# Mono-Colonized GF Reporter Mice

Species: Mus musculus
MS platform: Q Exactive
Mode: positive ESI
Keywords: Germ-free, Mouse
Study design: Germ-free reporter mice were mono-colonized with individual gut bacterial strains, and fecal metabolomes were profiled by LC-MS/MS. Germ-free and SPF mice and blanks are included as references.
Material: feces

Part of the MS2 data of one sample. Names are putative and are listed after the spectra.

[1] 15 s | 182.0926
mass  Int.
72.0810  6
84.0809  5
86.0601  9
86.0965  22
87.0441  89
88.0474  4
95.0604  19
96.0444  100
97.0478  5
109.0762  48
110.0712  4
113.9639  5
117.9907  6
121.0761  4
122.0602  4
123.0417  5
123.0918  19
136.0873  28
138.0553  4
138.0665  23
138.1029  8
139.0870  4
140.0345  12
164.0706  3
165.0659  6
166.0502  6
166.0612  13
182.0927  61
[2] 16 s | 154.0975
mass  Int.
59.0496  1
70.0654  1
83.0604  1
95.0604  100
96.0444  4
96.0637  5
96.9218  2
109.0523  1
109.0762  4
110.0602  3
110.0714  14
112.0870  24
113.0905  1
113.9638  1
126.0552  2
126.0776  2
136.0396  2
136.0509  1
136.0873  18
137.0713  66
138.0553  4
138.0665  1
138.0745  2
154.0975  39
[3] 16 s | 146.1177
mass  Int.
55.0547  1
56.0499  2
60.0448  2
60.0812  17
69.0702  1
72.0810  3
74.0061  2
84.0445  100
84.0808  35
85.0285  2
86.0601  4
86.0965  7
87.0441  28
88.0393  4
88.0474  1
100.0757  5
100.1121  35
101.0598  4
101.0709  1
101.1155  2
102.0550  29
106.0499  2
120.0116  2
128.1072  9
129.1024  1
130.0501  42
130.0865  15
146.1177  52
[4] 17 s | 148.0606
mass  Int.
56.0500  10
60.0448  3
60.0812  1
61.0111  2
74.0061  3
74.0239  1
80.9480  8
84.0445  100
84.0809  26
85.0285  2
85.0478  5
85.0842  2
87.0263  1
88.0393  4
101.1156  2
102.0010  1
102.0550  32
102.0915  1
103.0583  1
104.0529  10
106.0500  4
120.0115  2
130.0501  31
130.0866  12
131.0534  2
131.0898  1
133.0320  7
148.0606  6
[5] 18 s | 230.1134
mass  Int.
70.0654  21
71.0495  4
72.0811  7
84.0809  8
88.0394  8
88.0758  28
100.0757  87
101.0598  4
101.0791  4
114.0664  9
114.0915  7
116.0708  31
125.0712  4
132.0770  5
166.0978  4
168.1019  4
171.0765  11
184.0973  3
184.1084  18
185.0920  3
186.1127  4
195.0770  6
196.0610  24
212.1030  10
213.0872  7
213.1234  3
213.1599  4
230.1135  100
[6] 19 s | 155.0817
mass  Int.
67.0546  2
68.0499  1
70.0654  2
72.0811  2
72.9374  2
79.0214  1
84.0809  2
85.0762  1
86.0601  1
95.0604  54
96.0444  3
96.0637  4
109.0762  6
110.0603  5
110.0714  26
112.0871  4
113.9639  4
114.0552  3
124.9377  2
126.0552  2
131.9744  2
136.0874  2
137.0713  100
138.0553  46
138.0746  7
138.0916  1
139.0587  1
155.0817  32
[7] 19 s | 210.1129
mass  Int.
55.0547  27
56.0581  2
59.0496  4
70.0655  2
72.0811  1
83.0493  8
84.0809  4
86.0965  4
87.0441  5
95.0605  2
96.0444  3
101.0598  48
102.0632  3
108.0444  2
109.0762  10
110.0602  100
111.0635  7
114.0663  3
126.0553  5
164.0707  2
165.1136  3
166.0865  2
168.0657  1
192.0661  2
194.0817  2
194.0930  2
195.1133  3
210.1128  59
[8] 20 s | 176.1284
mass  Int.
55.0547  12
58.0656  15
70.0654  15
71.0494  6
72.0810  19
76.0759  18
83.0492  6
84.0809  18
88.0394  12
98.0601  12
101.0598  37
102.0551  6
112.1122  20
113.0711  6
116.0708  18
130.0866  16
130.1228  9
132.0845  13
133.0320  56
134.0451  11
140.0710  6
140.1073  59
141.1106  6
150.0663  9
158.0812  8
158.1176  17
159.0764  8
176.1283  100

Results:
1 (182.0926): C8H12N3O2+; most likely C8H11N3O2 as [M+H]+. No structure assigned.
Peak assignments: m/z 72.0810 C4H10N+; m/z 84.0809 C5H10N+ loss of C3H2N2O2; m/z 86.0601 C4H8NO+ loss of C4H4N2O; m/z 86.0965 C5H12N+ loss of C3N2O2; m/z 87.0441 C4H7O2+ loss of C4H5N3; m/z 95.0604 C5H7N2+ loss of C3H5NO2; m/z 96.0444 C5H6NO+ loss of C3H6N2O; m/z 109.0762 C6H9N2+ loss of C2H3NO2; m/z 110.0712 C5H8N3+ loss of C3H4O2; m/z 123.0918 C7H11N2+ loss of CHNO2; m/z 136.0873 C7H10N3+ loss of CH2O2; m/z 138.0553 C7H8NO2+ loss of CH4N2; m/z 138.0665 C6H8N3O+ loss of C2H4O; m/z 138.1029 C7H12N3+ loss of CO2; m/z 165.0659 C8H9N2O2+ loss of NH3; m/z 166.0612 C7H8N3O2+ loss of CH4; m/z 182.0927 C8H12N3O2+ precursor
Possible structures for C8H11N3O2 [M+H]+ (probability): Cn1cnc2c1CC(C(=O)O)NC2: 0.07; CC1NC(C(=O)O)Cc2[nH]cnc21: 0.03; not listed: 0.90
2 (154.0975): Best structure, with high confidence: N-Acetylhistamine, CC(=O)NCCc1c[nH]cn1 (C7H11N3O, [M+H]+). Confidence 0.91.
Peak assignments: m/z 95.0604 C5H7N2+ from *CCc1c[nH]cn1; m/z 96.0444 C5H6NO+ loss of C2H6N2; m/z 109.0762 C6H9N2+ loss of CH3NO; m/z 110.0714 C5H8N3+ loss of C2H4O; m/z 112.0870 C5H10N3+ loss of C2H2O; m/z 136.0873 C7H10N3+ loss of H2O; m/z 137.0713 C7H9N2O+ loss of NH3; m/z 154.0975 C7H12N3O+ precursor
Possible structures for C7H11N3O [M+H]+ (probability): N-Acetylhistamine, CC(=O)NCCc1c[nH]cn1: 0.91; not listed: 0.09
3 (146.1177): Composition C7H16NO2+; not identified further. Likely class: Carboxylic acids and derivatives. Confidence 1.00.
Peak assignments: m/z 60.0812 C3H10N+ loss of C4H6O2; m/z 84.0445 C4H6NO+ loss of C3H10O; m/z 84.0808 C5H10N+ loss of C2H6O2; m/z 86.0965 C5H12N+ loss of C2H4O2; m/z 87.0441 C4H7O2+ loss of C3H9N; m/z 100.0757 C5H10NO+ loss of C2H6O; m/z 100.1121 C6H14N+ loss of CH2O2; m/z 102.0550 C4H8NO2+ loss of C3H8; m/z 128.1072 C7H14NO+ loss of H2O; m/z 130.0865 C6H12NO2+ loss of CH4; m/z 146.1177 C7H16NO2+ precursor
4 (148.0606): Composition C5H10NO4+; not identified further. Likely class: Carboxylic acids and derivatives. Confidence 1.00.
Peak assignments: m/z 56.0500 C3H6N+ loss of C2H4O4; m/z 84.0445 C4H6NO+ loss of CH2O2 + H2O; m/z 102.0550 C4H8NO2+ loss of CH2O2; m/z 130.0501 C5H8NO3+ loss of H2O; m/z 148.0606 C5H10NO4+ precursor
5 (230.1134): C9H16N3O4+; most likely C9H15N3O4 as [M+H]+. No structure assigned.
Peak assignments: m/z 70.0654 C4H8N+; m/z 71.0495 C4H7O+; m/z 72.0811 C4H10N+; m/z 84.0809 C5H10N+; m/z 88.0394 C3H6NO2+; m/z 88.0758 C4H10NO+; m/z 100.0757 C5H10NO+; m/z 101.0598 C5H9O2+; m/z 114.0664 C4H8N3O+; m/z 114.0915 C6H12NO+; m/z 116.0708 C5H10NO2+; m/z 125.0712 C6H9N2O+; m/z 132.0770 C4H10N3O2+ loss of C5H6O2; m/z 166.0978 C8H12N3O+ loss of CH2O2 + H2O; m/z 171.0765 C7H11N2O3+ loss of C2H5NO; m/z 184.1084 C8H14N3O2+ loss of CH2O2; m/z 195.0770 C9H11N2O3+ loss of H2O + NH3; m/z 212.1030 C9H14N3O3+ loss of H2O; m/z 213.0872 C9H13N2O4+ loss of NH3; m/z 230.1135 C9H16N3O4+ precursor
Possible structures for C9H15N3O4 [M+H]+ (probability): asparagylproline, NC(=O)CC(N)C(=O)N1CCCC1C(=O)O: 0.48; not listed: 0.52
6 (155.0817): C7H11N2O2+; most likely C7H10N2O2 as [M+H]+. No structure assigned. Confidence 0.95.
Peak assignments: m/z 95.0604 C5H7N2+ loss of C2H4O2; m/z 109.0762 C6H9N2+ loss of CH2O2; m/z 110.0603 C6H8NO+ loss of CH3NO; m/z 137.0713 C7H9N2O+ loss of H2O; m/z 138.0553 C7H8NO2+ loss of NH3; m/z 155.0817 C7H11N2O2+ precursor
Possible structures for C7H10N2O2 [M+H]+ (probability): 3-(1-methylimidazol-4-yl)propanoic acid, Cn1cnc(CCC(=O)O)c1: 0.13; not listed: 0.87
7 (210.1129): Composition C11H16NO3+; not identified further. Confidence 0.99.
Peak assignments: m/z 55.0547 C4H7+; m/z 59.0496 C3H7O+; m/z 83.0493 C5H7O+; m/z 87.0441 C4H7O2+; m/z 101.0598 C5H9O2+; m/z 110.0602 C6H8NO+; m/z 126.0553 C6H8NO2+ loss of C5H8O; m/z 210.1128 C11H16NO3+ precursor
Possible structures for C11H15NO3 [M+H]+ (probability): 5-(4-methyl-2-oxo-1-pyridinyl)pentanoic acid, Cc1ccn(CCCCC(=O)O)c(=O)c1: 0.06; 5-(3-methyl-2-oxo-1-pyridinyl)pentanoic acid, Cc1cccn(CCCCC(=O)O)c1=O: 0.04; not listed: 0.90
8 (176.1284): C8H18NO3+; most likely C8H17NO3 as [M+H]+. No structure assigned.
Peak assignments: m/z 55.0547 C4H7+; m/z 58.0656 C3H8N+; m/z 70.0654 C4H8N+; m/z 71.0494 C4H7O+; m/z 72.0810 C4H10N+; m/z 76.0759 C3H10NO+; m/z 83.0492 C5H7O+ loss of C3H11NO2; m/z 84.0809 C5H10N+ loss of C3H8O3; m/z 88.0394 C3H6NO2+ loss of C5H12O; m/z 98.0601 C5H8NO+ loss of C3H10O2; m/z 101.0598 C5H9O2+ loss of C3H9NO; m/z 102.0551 C4H8NO2+ loss of C4H10O; m/z 112.1122 C7H14N+ loss of CH2O2 + H2O; m/z 116.0708 C5H10NO2+ loss of C3H8O; m/z 130.0866 C6H12NO2+ loss of C2H6O; m/z 130.1228 C7H16NO+ loss of CH2O2; m/z 140.1073 C8H14NO+ loss of 2 H2O; m/z 158.1176 C8H16NO2+ loss of H2O; m/z 176.1283 C8H18NO3+ precursor
Possible structures for C8H17NO3 [M+H]+ (probability): 5-(2-hydroxypropylamino)pentanoic acid, CC(O)CNCCCCC(=O)O: 0.33; 5-(1-hydroxypropan-2-ylamino)pentanoic acid, CC(CO)NCCCCC(=O)O: 0.06; not listed: 0.61
